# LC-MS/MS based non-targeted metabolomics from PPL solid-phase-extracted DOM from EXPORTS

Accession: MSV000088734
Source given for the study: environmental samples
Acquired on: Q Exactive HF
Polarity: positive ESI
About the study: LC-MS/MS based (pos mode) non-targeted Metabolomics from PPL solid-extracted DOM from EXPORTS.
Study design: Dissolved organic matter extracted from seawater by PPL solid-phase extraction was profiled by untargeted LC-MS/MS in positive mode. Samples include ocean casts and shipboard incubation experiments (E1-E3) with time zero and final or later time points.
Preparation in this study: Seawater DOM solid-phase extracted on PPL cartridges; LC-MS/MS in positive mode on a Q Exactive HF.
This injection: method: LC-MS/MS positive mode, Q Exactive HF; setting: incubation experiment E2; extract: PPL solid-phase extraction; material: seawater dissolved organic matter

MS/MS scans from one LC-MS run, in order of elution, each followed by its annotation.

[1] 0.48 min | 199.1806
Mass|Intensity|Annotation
72.045|6|C3H6NO+ loss of C8H17N
74.097|100|C4H12N+ loss of C7H11NO
83.086|9|C6H11+ loss of C5H12N2O
100.076|30|C5H10NO+ loss of C6H13N
199.181|23|precursor
Result: Ion C11H23N2O+, likely [M+H]+ of C11H22N2O; structure open. Likely class: Organic carbonic acids and derivatives. (p = 0.96).
Candidates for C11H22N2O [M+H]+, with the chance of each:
3-cyclohexyl-1,1-diethylurea, CCN(CC)C(=O)NC1CCCCC1 (20%)
not listed (80%)

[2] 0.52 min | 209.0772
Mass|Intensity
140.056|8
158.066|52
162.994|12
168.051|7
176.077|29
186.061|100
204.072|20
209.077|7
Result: Not annotated.

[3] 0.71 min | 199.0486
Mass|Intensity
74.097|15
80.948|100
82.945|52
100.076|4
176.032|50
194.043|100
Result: Not annotated.

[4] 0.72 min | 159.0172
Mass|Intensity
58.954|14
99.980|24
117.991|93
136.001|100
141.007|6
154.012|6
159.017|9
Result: No annotation.

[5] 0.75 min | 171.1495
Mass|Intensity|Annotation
55.055|9|C4H7+ loss of C5H12N2O
72.045|94|C3H6NO+ loss of C6H13N
83.086|26|C6H11+ loss of C3H8N2O
89.071|100|C3H9N2O+ loss of C6H10
171.149|91|precursor
Result: Ion C9H19N2O+, likely [M+H]+ of C9H18N2O; structure open. (p = 0.90).
Candidates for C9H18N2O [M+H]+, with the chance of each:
3-Cyclohexyl-1,1-dimethylurea, CN(C)C(=O)NC1CCCCC1 (14%)
not listed (86%)

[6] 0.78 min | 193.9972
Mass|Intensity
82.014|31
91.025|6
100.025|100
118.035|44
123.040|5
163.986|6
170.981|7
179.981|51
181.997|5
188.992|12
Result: No annotation.

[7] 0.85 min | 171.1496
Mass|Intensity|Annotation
55.055|9|C4H7+ loss of C5H12N2O
72.045|90|C3H6NO+ loss of C6H13N
83.086|25|C6H11+ loss of C3H8N2O
89.072|100|C3H9N2O+ loss of C6H10
140.107|6|C8H14NO+ loss of CH5N
171.149|85|precursor
Result: Ion C9H19N2O+, likely [M+H]+ of C9H18N2O; structure open. (p = 0.91).
Candidates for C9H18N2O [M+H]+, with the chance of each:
3-Cyclohexyl-1,1-dimethylurea, CN(C)C(=O)NC1CCCCC1 (14%)
not listed (86%)

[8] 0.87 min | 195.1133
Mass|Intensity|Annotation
89.060|3|
136.076|3|C8H10NO+ loss of C2H5NO
153.102|4|C8H13N2O+ loss of C2H2O
177.067|7|
177.102|70|C10H13N2O+ loss of H2O
195.113|100|precursor
Result: The ion is C10H15N2O2+. (p = 1.00).
Candidates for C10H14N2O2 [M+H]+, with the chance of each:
Laccarin, CC(O)=C1C(O)=NC2C1=NCCC2C (11%)
not listed (89%)

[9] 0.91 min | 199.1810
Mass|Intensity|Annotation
72.045|6|C3H6NO+ loss of C8H17N
74.097|100|C4H12N+ loss of C7H11NO
83.086|8|C6H11+ loss of C5H12N2O
100.076|34|C5H10NO+ loss of C6H13N
194.043|6|
199.181|26|precursor
Result: Ion C11H23N2O+, likely [M+H]+ of C11H22N2O; structure open. Likely class: Organic carbonic acids and derivatives. (p = 0.94).
Candidates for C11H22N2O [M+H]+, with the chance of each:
3-cyclohexyl-1,1-diethylurea, CCN(CC)C(=O)NC1CCCCC1 (20%)
not listed (80%)

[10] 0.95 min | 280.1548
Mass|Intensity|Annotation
192.102|1|C11H14NO2+ loss of C4H8O2
194.118|3|C11H16NO2+ loss of C4H6O2
220.133|1|C13H18NO2+ loss of C2H4O2
234.075|1|
234.113|1|C13H16NO3+ loss of C2H6O
234.149|1|C14H20NO2+ loss of CH2O2
262.074|1|
262.107|2|
262.146|2|
280.155|100|precursor
Result: The ion is C15H22NO4+. (p = 0.98)

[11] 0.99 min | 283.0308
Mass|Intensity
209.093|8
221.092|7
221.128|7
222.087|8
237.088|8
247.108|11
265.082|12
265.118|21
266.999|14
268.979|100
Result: Unknown.

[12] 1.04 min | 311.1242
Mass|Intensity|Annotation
86.097|54|C5H12N+
152.070|9|C8H10NO2+ loss of C6H9NO4
247.109|14|C13H15N2O3+ loss of CH2O2 + H2O
265.120|14|C13H17N2O4+ loss of CH2O2
275.103|25|C14H15N2O4+ loss of 2 H2O
293.079|13|
293.114|51|C14H17N2O5+ loss of H2O
293.148|11|
294.097|12|C14H16NO6+ loss of NH3
311.124|100|precursor
Result: Ion C14H19N2O6+, likely [M+H]+ of C14H18N2O6; structure open. Likely class: Carboxylic acids and derivatives. (p = 0.83)

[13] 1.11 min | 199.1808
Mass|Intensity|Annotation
55.055|4|C4H7+ loss of C7H16N2O
72.045|8|C3H6NO+ loss of C8H17N
74.097|100|C4H12N+ loss of C7H11NO
83.086|6|C6H11+ loss of C5H12N2O
100.076|33|C5H10NO+ loss of C6H13N
154.086|5|
194.043|7|
199.181|26|precursor
Result: Ion C11H23N2O+, likely [M+H]+ of C11H22N2O; structure open. Likely class: Organic carbonic acids and derivatives. (p = 0.94).
Candidates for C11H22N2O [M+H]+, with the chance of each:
3-cyclohexyl-1,1-diethylurea, CCN(CC)C(=O)NC1CCCCC1 (20%)
not listed (80%)

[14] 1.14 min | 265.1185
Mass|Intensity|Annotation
144.066|3|C6H10NO3+ loss of C7H7NO
145.068|4|
179.082|4|C9H11N2O2+ loss of C4H6O2
201.055|3|C12H9O3+ loss of CH8N2O
219.113|7|C12H15N2O2+ loss of CH2O2
229.098|3|C13H13N2O2+ loss of 2 H2O
241.895|4|
247.108|28|C13H15N2O3+ loss of H2O
247.138|3|
265.119|100|precursor
Result: The ion is C13H17N2O4+. (p = 0.99)

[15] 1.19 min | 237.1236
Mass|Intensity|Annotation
93.070|4|C7H9+ loss of C5H8N2O3
147.080|5|C10H11O+ loss of C2H6N2O2
149.060|6|C9H9O2+ loss of C3H8N2O
191.118|9|C11H15N2O+ loss of CH2O2
192.103|4|C11H14NO2+ loss of CH3NO
193.133|5|C11H17N2O+ loss of CO2
218.830|8|
219.077|9|
219.114|24|C12H15N2O2+ loss of H2O
237.124|100|precursor
Result: C12H16N2O3, seen as [M+H]+; assigned to Cyclobarbital, CCC1(C2=CCCCC2)C(=O)NC(=O)NC1=O. Likely class: Diazines. (p = 0.93).
Candidates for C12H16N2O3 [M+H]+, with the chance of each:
Cyclobarbital, CCC1(C2=CCCCC2)C(=O)NC(=O)NC1=O (93%)
not listed (7%)

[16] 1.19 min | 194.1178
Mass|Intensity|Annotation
58.066|4|C3H8N+ loss of C8H8O2
121.088|6|C8H11N+•
135.044|19|C8H7O2+ loss of C3H9N
147.117|17|
148.076|3|C9H10NO+ loss of C2H6O
148.112|4|C10H14N+ loss of CH2O2
166.049|3|
176.070|5|
176.107|12|C11H14NO+ loss of H2O
194.117|100|precursor
Result: The ion is C11H16NO2+. (p = 1.00)

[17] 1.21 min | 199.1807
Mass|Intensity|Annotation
72.045|5|C3H6NO+ loss of C8H17N
74.097|100|C4H12N+ loss of C7H11NO
83.086|9|C6H11+ loss of C5H12N2O
100.076|29|C5H10NO+ loss of C6H13N
194.043|4|
199.181|26|precursor
Result: Ion C11H23N2O+, likely [M+H]+ of C11H22N2O; structure open. Likely class: Organic carbonic acids and derivatives. (p = 0.95).
Candidates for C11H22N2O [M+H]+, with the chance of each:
3-cyclohexyl-1,1-diethylurea, CCN(CC)C(=O)NC1CCCCC1 (20%)
not listed (80%)

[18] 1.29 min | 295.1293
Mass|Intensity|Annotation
203.071|9|C12H11O3+ loss of C2H8N2O2
231.113|9|C13H15N2O2+ loss of CH2O2 + H2O
233.130|10|C13H17N2O2+ loss of CH2O3
249.088|11|C12H13N2O4+ loss of C2H6O
249.124|10|C13H17N2O3+ loss of CH2O2
277.081|14|
277.119|37|C14H17N2O4+ loss of H2O
277.155|9|
278.101|8|
295.129|100|precursor
Result: The ion is C14H19N2O5+. (p = 0.99).
Candidates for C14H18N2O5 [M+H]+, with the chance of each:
NC(=O)CCC(NC(Cc1ccccc1)C(=O)O)C(=O)O (15%)
not listed (85%)

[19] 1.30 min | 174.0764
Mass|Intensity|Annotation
86.061|22|C4H8NO+ loss of C3H4O3
88.076|12|C4H10NO+ loss of C3H2O3
96.045|24|C5H6NO+ loss of C2H6O3
100.040|14|C4H6NO2+ loss of C3H6O2
114.055|20|C5H8NO2+ loss of C2H4O2
128.071|100|C6H10NO2+ loss of CH2O2
132.066|55|C5H10NO3+ loss of C2H2O
132.081|18|
156.066|19|C7H10NO3+ loss of H2O
174.075|10|precursor
Result: Ion C7H12NO4+, likely [M+H]+ of C7H11NO4; structure open. (p = 0.98)

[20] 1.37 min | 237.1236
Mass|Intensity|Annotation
138.055|13|C7H8NO2+ loss of C5H9NO
175.124|9|C11H15N2+ loss of CH2O3
191.118|12|C11H15N2O+ loss of CH2O2
192.102|7|C11H14NO2+ loss of CH3NO
219.077|7|
219.113|28|C12H15N2O2+ loss of H2O
219.151|7|
220.097|6|C12H14NO3+ loss of NH3
221.156|5|
237.124|100|precursor
Result: The ion is C12H17N2O3+. (p = 0.99)

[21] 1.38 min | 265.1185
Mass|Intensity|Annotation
173.108|7|C11H13N2+ loss of C2H4O4
174.115|6|C11H14N2+•
175.124|6|C11H15N2+ loss of C2H2O4
191.119|8|C11H15N2O+ loss of C2H2O3
219.114|22|C12H15N2O2+ loss of CH2O2
220.097|6|C12H14NO3+ loss of CH3NO
247.108|31|C13H15N2O3+ loss of H2O
247.145|10|
248.093|6|C13H14NO4+ loss of NH3
265.120|100|precursor
Result: The ion is C13H17N2O4+. (p = 1.00)

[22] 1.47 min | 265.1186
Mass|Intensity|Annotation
119.086|4|C9H11+ loss of C4H6N2O4
159.081|4|C11H11O+ loss of C2H6N2O3
204.103|4|C12H14NO2+ loss of CH3NO2
219.114|11|C12H15N2O2+ loss of CH2O2
221.082|4|C12H13O4+ loss of CH4N2
221.129|5|C12H17N2O2+ loss of CO2
229.097|5|C13H13N2O2+ loss of 2 H2O
247.108|45|C13H15N2O3+ loss of H2O
247.144|10|
265.119|100|precursor
Result: The ion is C13H17N2O4+. (p = 0.99)

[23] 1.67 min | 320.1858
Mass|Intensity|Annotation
74.097|9|C4H12N+
110.060|3|C6H8NO+
176.144|5|C12H18N+ loss of C6H8O4
217.098|4|
230.119|3|C14H16NO2+ loss of C4H10O2
230.154|3|C15H20NO+ loss of C3H6O3
246.149|21|C15H20NO2+ loss of C3H6O2
261.087|5|
303.099|5|
320.186|100|precursor
Result: The ion is C18H26NO4+. (p = 0.96)

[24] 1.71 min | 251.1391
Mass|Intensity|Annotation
159.080|5|C11H11O+ loss of C2H8N2O2
163.075|5|C10H11O2+ loss of C3H8N2O
205.134|9|C12H17N2O+ loss of CH2O2
206.082|5|C11H12NO3+ loss of C2H7N
215.118|7|C13H15N2O+ loss of 2 H2O
219.114|8|C12H15N2O2+ loss of CH4O
223.145|5|C12H19N2O2+ loss of CO
233.093|11|
233.129|62|C13H17N2O2+ loss of H2O
251.140|100|precursor
Result: The ion is C13H19N2O3+. (p = 0.99)

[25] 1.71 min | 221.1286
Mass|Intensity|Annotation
73.048|11|
91.058|13|
105.070|4|C8H9+ loss of C4H8N2O2
147.081|5|C10H11O+ loss of C2H6N2O
175.075|8|
175.124|4|C11H15N2+ loss of CH2O2
189.103|5|C11H13N2O+ loss of CH4O
193.133|17|C11H17N2O+ loss of CO
203.119|19|C12H15N2O+ loss of H2O
221.129|100|precursor
Result: The ion is C12H17N2O2+. (p = 0.98)

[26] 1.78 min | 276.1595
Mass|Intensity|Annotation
83.050|1|C5H7O+ loss of C11H15NO2
120.081|1|C8H10N+ loss of C8H12O3
202.123|2|C13H16NO+ loss of C3H6O2
216.101|2|
216.138|2|C14H18NO+ loss of C2H4O2
230.118|4|C14H16NO2+ loss of C2H6O
258.150|3|C16H20NO2+ loss of H2O
276.160|100|precursor
Result: The ion is C16H22NO3+. (p = 0.98).
Candidates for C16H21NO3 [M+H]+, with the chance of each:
Annotine, CC12CC34C5CCCN3CC=CC4(O)C1CC5OC2=O (10%)
not listed (90%)

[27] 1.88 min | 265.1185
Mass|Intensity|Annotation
176.107|8|C11H14NO+ loss of C2H3NO3
177.054|8|C10H9O3+ loss of C3H8N2O
204.102|7|C12H14NO2+ loss of CH3NO2
205.050|10|C11H9O4+ loss of C2H8N2
219.113|14|C12H15N2O2+ loss of CH2O2
229.098|20|C13H13N2O2+ loss of 2 H2O
247.062|8|
247.108|41|C13H15N2O3+ loss of H2O
247.144|22|
265.119|100|precursor
Result: The ion is C13H17N2O4+. (p = 0.99)

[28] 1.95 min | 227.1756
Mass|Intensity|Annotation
69.071|7|C5H9+ loss of C7H14N2O2
86.097|6|C5H12N+ loss of C7H11NO2
96.081|28|C6H10N+ loss of C6H13NO2
100.113|7|C6H14N+ loss of C6H9NO2
113.108|6|C6H13N2+ loss of C6H10O2
114.092|68|C6H12NO+ loss of C6H11NO
181.102|7|
209.165|22|C12H21N2O+ loss of H2O
219.836|7|
227.176|100|precursor
Result: The ion is C12H23N2O2+. (p = 0.99)

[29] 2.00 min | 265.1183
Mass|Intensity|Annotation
159.080|9|C11H11O+ loss of C2H6N2O3
176.107|9|C11H14NO+ loss of C2H3NO3
218.760|11|
219.112|14|
219.149|11|
220.097|12|C12H14NO3+ loss of CH3NO
229.098|35|C13H13N2O2+ loss of 2 H2O
247.108|56|C13H15N2O3+ loss of H2O
247.143|45|
265.118|100|precursor
Result: The ion is C13H17N2O4+. (p = 0.99)

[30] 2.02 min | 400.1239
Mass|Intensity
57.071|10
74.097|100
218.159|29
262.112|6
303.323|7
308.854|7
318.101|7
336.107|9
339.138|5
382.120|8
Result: Unassigned.
